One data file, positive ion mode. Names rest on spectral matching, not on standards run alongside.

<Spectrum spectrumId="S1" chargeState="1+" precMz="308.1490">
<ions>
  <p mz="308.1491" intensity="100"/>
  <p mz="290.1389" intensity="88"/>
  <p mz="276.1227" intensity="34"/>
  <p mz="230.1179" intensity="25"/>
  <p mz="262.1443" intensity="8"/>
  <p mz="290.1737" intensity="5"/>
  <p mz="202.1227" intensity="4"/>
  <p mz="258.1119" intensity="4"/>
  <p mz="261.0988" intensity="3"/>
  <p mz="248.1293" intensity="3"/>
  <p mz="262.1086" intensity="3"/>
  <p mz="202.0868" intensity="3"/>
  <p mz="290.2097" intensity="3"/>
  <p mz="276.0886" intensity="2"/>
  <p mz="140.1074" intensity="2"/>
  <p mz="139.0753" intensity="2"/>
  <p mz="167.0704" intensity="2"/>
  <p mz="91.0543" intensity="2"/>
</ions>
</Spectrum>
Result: The ion is C16H22NO5+. Estimated probability 1.00. RT 4.4 min.
Assigned peaks: 202.1227 C13H16NO+ loss of C3H6O4; 230.1179 C14H16NO2+ loss of C2H6O3; 258.1119 C15H16NO3+ loss of CH6O2; 262.1443 C15H20NO3+ loss of CH2O2; 276.1227 C15H18NO4+ loss of CH4O; 290.1389 C16H20NO4+ loss of H2O; 308.1491 C16H22NO5+ precursor

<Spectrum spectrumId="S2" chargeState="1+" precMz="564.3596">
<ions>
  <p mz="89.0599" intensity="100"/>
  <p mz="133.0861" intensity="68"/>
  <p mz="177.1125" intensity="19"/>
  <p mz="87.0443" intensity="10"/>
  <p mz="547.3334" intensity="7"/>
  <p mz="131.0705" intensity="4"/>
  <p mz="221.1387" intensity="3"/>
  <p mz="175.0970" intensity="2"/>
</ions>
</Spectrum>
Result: [M+NH4]+ of dodecaethylene glycol (C24H50O13); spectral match. C(COCCOCCOCCOCCOCCOCCOCCOCCOCCOCCO)OCCO No standard was run, so an isomer is possible. Belongs to Organic oxygen compounds > Organooxygen compounds. RT 4.4 min.
Assigned peaks: 87.0443 C4H7O2+; 89.0599 C4H9O2+ from *CCOCCO; 131.0705 C6H11O3+; 133.0861 C6H13O3+ from *CCOCCOCCO; 175.0970 C8H15O4+; 177.1125 C8H17O4+ from *CCOCCOCCOCCO; 221.1387 C10H21O5+ from *CCOCCOCCOCCOCCO; 547.3334 C24H51O13+ loss of NH3

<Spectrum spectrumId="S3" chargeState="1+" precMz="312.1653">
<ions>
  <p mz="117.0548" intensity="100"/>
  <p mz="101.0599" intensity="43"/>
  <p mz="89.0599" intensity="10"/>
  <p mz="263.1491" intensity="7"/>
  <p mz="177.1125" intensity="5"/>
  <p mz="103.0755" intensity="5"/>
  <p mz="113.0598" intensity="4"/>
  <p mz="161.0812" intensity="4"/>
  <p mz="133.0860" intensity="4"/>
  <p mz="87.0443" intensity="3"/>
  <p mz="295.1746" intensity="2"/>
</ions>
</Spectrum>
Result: C12H26NO8+; most likely C12H22O8 as [M+NH4]+. No structure assigned. Estimated probability 0.97. RT 4.4 min.
Assigned peaks: 89.0599 C4H9O2+; 101.0599 C5H9O2+; 103.0755 C5H11O2+; 113.0598 C6H9O2+ loss of C6H17NO6; 117.0548 C5H9O3+ loss of C7H17NO5; 161.0812 C7H13O4+ loss of C5H13NO4; 177.1125 C8H17O4+ loss of C4H9NO4

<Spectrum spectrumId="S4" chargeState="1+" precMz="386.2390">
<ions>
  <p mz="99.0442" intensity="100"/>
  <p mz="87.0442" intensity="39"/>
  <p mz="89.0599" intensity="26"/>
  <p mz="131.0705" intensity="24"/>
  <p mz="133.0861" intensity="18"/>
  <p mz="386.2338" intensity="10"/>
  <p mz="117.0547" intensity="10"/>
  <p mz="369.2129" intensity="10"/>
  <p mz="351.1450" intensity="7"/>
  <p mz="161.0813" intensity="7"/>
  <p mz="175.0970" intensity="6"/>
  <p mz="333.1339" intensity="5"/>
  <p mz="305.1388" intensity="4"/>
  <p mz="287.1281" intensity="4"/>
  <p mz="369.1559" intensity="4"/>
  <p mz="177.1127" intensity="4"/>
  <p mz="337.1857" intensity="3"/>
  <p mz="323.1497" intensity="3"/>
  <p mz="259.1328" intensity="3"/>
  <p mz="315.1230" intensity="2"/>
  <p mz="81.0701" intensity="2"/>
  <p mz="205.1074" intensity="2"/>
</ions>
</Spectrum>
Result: C16H36NO9+; most likely C16H32O9 as [M+NH4]+. No structure assigned. Estimated probability 0.98. RT 4.5 min.
Assigned peaks: 87.0442 C4H7O2+; 89.0599 C4H9O2+; 99.0442 C5H7O2+; 117.0547 C5H9O3+; 131.0705 C6H11O3+; 133.0861 C6H13O3+; 161.0813 C7H13O4+; 175.0970 C8H15O4+; 369.2129 C16H33O9+ loss of NH3
Chance of each structure for C16H32O9 [M+NH4]+: 27% COC(=O)CCOCCOCCOCCOCCOCCOCCO; 73% something else

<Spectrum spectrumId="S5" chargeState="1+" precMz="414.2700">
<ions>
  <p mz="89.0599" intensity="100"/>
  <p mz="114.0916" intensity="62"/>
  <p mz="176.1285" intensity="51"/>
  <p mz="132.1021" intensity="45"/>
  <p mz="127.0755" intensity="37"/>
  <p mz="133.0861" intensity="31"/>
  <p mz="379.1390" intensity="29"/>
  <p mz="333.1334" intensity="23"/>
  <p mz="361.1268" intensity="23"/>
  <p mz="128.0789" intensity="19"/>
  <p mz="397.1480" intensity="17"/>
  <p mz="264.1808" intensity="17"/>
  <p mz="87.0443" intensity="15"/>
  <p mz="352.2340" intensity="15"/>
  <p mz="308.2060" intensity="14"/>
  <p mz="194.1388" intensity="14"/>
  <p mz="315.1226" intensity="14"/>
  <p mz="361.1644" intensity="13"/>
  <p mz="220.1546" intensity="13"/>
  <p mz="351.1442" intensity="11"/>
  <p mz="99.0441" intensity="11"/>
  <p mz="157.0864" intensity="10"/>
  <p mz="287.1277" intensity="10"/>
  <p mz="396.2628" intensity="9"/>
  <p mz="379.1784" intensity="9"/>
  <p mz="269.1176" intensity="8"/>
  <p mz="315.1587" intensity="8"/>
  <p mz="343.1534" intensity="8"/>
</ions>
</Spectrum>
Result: C18H40NO9+; most likely C18H39NO9 as [M+H]+. No structure assigned. Estimated probability 0.94. RT 4.5 min.
Assigned peaks: 87.0443 C4H7O2+; 89.0599 C4H9O2+; 99.0441 C5H7O2+; 114.0916 C6H12NO+; 127.0755 C7H11O2+; 132.1021 C6H14NO2+; 133.0861 C6H13O3+; 157.0864 C8H13O3+; 176.1285 C8H18NO3+; 194.1388 C8H20NO4+; 220.1546 C10H22NO4+ loss of C8H18O5; 264.1808 C12H26NO5+ loss of C6H14O4; 352.2340 C16H34NO7+ loss of C2H6O2

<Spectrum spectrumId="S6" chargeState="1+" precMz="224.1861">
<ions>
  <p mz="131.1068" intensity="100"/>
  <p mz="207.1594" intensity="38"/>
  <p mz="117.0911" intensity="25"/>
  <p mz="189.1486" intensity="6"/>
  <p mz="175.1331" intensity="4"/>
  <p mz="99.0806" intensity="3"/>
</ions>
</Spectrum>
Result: C10H26NO4+; most likely C10H22O4 as [M+NH4]+. No structure assigned. Likely class: Organooxygen compounds. Estimated probability 0.99. RT 4.5 min.
Assigned peaks: 117.0911 C6H13O2+ loss of C4H13NO2; 131.1068 C7H15O2+ loss of C3H11NO2; 189.1486 C10H21O3+ loss of H2O + NH3; 207.1594 C10H23O4+ loss of NH3
Chance of each structure for C10H22O4 [M+NH4]+: 8% COCC(C)OCC(C)OCC(C)O; 7% 3-[3-(3-methoxypropoxy)propoxy]propan-1-ol, COCCCOCCCOCCCO; 7% 1-[1-(2-methoxypropoxy)propan-2-yloxy]propan-2-ol, COC(C)COCC(C)OCC(C)O; 3% 1-[2-(2-methoxypropoxy)propoxy]propan-2-ol, COC(C)COC(C)COCC(C)O; 75% something else

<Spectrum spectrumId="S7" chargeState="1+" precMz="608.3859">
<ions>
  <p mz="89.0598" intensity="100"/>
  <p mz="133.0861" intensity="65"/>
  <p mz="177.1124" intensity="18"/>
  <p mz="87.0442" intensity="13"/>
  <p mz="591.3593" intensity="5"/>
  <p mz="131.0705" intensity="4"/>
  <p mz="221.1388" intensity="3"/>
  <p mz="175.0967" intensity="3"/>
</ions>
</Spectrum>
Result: Formula C26H54O14, ion [M+NH4]+. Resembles HO-PEG13-OH (C(COCCOCCOCCOCCOCCO)OCCOCCOCCOCCOCCOCCOCCO) but not peak for peak; possibly an isomer. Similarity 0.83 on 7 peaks. RT 4.6 min.
Assigned peaks: 87.0442 C4H7O2+; 89.0598 C4H9O2+; 133.0861 C6H13O3+; 177.1124 C8H17O4+; 221.1388 C10H21O5+

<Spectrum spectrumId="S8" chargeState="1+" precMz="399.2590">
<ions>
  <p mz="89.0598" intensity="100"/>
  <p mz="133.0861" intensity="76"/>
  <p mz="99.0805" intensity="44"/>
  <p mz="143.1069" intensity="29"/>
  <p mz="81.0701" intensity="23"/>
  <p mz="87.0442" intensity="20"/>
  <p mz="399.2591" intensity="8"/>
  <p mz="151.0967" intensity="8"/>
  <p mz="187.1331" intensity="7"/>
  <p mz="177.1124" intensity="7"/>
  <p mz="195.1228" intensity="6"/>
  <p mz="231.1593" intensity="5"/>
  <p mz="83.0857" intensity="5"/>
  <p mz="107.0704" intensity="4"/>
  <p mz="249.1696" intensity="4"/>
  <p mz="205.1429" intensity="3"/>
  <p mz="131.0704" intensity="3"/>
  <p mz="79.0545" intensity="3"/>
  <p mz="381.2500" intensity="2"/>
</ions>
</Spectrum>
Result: The ion is C18H39O9+. Likely class: Organooxygen compounds. Estimated probability 1.00. RT 4.7 min.
Assigned peaks: 81.0701 C6H9+; 83.0857 C6H11+; 87.0442 C4H7O2+; 89.0598 C4H9O2+; 99.0805 C6H11O+; 107.0704 C4H11O3+; 133.0861 C6H13O3+; 143.1069 C8H15O2+; 151.0967 C6H15O4+; 177.1124 C8H17O4+; 187.1331 C10H19O3+; 195.1228 C8H19O5+; 399.2591 C18H39O9+ precursor

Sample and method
Source given for the study: environmental samples
Mass spectrometer: Q Exactive
Study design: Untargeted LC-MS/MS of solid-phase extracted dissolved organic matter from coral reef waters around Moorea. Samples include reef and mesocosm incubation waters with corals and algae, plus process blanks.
Run details: setting: coral reef, Moorea; extract: solid-phase extraction (PPL); material: reef seawater dissolved organic matter (PPL extract)
Data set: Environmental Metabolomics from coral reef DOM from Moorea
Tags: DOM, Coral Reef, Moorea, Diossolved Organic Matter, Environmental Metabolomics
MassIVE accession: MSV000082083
